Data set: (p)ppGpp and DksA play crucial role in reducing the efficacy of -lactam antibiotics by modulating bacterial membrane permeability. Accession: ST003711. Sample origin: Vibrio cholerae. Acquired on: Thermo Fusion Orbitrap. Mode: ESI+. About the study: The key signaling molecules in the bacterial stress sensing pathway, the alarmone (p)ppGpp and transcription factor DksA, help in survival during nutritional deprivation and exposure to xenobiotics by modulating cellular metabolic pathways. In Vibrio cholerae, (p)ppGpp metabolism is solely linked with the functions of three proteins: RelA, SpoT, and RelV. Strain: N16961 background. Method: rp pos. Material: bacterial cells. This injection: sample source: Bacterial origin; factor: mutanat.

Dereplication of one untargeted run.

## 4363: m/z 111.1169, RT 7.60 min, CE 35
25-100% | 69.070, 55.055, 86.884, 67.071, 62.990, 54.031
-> The ion is C8H15+.
Possible structures (probability): 1-Octen-3-ol, C=CC(O)CCCCC as [M+H-H2O]+: 0.28 | 1-methyl-2-propan-2-ylcyclobutene, CC1=C(C(C)C)CC1 as [M+H]+: 0.03 | 6-methylhepta-1,4-diene, C=CCC=CC(C)C as [M+H]+: 0.03 | other: 0.66
Fragment ions: 55.055: C4H7+ | 69.070: C5H9+

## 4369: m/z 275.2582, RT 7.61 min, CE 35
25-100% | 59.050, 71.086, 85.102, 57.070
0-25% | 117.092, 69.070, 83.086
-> Ion C16H35O3+, likely [M+H]+ of C16H34O3; structure open.
Possible structures for C16H34O3 [M+H]+ (probability): 1-(1-decoxypropan-2-yloxy)propan-2-ol, CCCCCCCCCCOCC(C)OCC(C)O: 0.11 | CC(C)CCCC(C)CCOCC(C)OCC(C)O (in silico): 0.08 | other: 0.81
Fragment ions: 57.070: C4H9+ | 59.050: C3H7O+ | 69.070: C5H9+ | 71.086: C5H11+ | 85.102: C6H13+ | 117.092: C6H13O2+

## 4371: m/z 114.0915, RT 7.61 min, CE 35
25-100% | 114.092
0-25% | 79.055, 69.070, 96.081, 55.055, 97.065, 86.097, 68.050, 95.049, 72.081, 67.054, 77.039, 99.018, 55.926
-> The ion is C6H12NO+.
Fragment ions: 55.055: C4H7+ | 67.054: C5H7+ | 68.050: C4H6N+ | 69.070: C5H9+ | 72.081: C4H10N+ | 79.055: C6H7+ | 86.097: C5H12N+ | 96.081: C6H10N+ | 97.065: C6H9O+ | 114.092: C6H12NO+ precursor

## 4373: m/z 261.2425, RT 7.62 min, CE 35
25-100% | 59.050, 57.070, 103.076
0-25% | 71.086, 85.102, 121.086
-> Ion C15H33O3+, likely [M+H]+ of C15H32O3; structure open.
Possible structures for C15H32O3 [M+H]+ (probability): 1-[2-(2-methoxyethoxy)ethoxy]decane, CCCCCCCCCCOCCOCCOC: 0.45 | other: 0.55
Fragment ions: 57.070: C4H9+ | 59.050: C3H7O+ | 71.086: C5H11+ | 85.102: C6H13+ | 103.076: C5H11O2+

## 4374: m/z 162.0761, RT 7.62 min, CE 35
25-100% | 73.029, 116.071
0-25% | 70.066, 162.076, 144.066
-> The ion is C6H12NO4+.
Fragment ions: 70.066: C4H8N+ | 73.029: C3H5O2+ | 116.071: C5H10NO2+ | 162.076: C6H12NO4+ precursor

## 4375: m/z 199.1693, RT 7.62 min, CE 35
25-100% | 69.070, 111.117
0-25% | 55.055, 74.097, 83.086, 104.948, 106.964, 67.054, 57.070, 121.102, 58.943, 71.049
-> The ion is C12H23O2+.
Fragment ions: 55.055: C4H7+ | 69.070: C5H9+ | 83.086: C6H11+ | 111.117: C8H15+

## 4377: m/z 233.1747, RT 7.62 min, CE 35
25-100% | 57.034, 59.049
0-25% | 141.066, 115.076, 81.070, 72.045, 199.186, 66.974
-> The ion is C12H25O4+.
Possible structures (probability): C=CCOCC(C)OCC(C)OCC(C)O as [M+H]+: 0.05 | Tetrapropylene glycol, CC(O)COC(C)COC(C)COC(C)CO as [M+H-H2O]+: 0.05 | other: 0.90
Fragment ions: 57.034: C3H5O+ | 59.049: C3H7O+ | 81.070: C6H9+ | 115.076: C6H11O2+

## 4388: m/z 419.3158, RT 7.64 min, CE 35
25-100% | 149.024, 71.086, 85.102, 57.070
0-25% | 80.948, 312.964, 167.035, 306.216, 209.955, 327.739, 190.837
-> Ion C26H43O4+; neutral C26H42O4, RDBE 6; structure open.
Fragment ions: 57.070: C4H9+ | 71.086: C5H11+ | 85.102: C6H13+ | 149.024: C8H5O3+ | 167.035: C8H7O4+

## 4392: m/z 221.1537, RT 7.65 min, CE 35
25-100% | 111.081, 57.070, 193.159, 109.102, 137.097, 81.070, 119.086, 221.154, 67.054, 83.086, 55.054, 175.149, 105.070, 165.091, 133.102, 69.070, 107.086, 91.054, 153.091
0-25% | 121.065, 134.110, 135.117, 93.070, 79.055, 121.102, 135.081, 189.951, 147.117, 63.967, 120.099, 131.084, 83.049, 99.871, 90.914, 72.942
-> The ion is C14H21O2+.
Fragment ions: 55.054: C4H7+ | 57.070: C4H9+ | 67.054: C5H7+ | 69.070: C5H9+ | 79.055: C6H7+ | 81.070: C6H9+ | 83.049: C5H7O+ | 83.086: C6H11+ | 91.054: C7H7+ | 93.070: C7H9+ | 105.070: C8H9+ | 107.086: C8H11+ | 109.102: C8H13+ | 111.081: C7H11O+ | 119.086: C9H11+ | 121.065: C8H9O+ | 121.102: C9H13+ | 133.102: C10H13+ | 134.110: C10H14+• | 135.081: C9H11O+ | 135.117: C10H15+ | 137.097: C9H13O+ | 147.117: C11H15+ | 153.091: C9H13O2+ | 165.091: C10H13O2+ | 175.149: C13H19+ | 193.159: C13H21O+ | 221.154: C14H21O2+ precursor

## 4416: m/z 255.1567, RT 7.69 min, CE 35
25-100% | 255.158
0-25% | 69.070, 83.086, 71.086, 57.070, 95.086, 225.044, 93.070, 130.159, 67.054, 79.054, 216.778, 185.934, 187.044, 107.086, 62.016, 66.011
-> The ion is C12H24NaO4+. Another ion of the same compound would help confirm this.
Fragment ions: 57.070: C4H9+ | 67.054: C5H7+ | 69.070: C5H9+ | 71.086: C5H11+ | 79.054: C6H7+ | 83.086: C6H11+ | 93.070: C7H9+ | 95.086: C7H11+ | 107.086: C8H11+ | 255.158: C12H24NaO4+ precursor

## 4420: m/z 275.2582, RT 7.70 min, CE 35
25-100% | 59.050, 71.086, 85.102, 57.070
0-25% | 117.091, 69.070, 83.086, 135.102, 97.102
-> Ion C16H35O3+, likely [M+H]+ of C16H34O3; structure open.
Possible structures for C16H34O3 [M+H]+ (probability): 1-(1-decoxypropan-2-yloxy)propan-2-ol, CCCCCCCCCCOCC(C)OCC(C)O: 0.11 | CC(C)CCCC(C)CCOCC(C)OCC(C)O (in silico): 0.08 | other: 0.81
Fragment ions: 57.070: C4H9+ | 59.050: C3H7O+ | 69.070: C5H9+ | 71.086: C5H11+ | 85.102: C6H13+ | 117.091: C6H13O2+

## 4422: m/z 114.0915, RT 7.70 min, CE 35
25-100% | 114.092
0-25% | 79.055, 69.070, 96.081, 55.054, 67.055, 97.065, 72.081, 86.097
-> The ion is C6H12NO+.
Fragment ions: 55.054: C4H7+ | 67.055: C5H7+ | 69.070: C5H9+ | 72.081: C4H10N+ | 79.055: C6H7+ | 86.097: C5H12N+ | 96.081: C6H10N+ | 97.065: C6H9O+ | 114.092: C6H12NO+ precursor
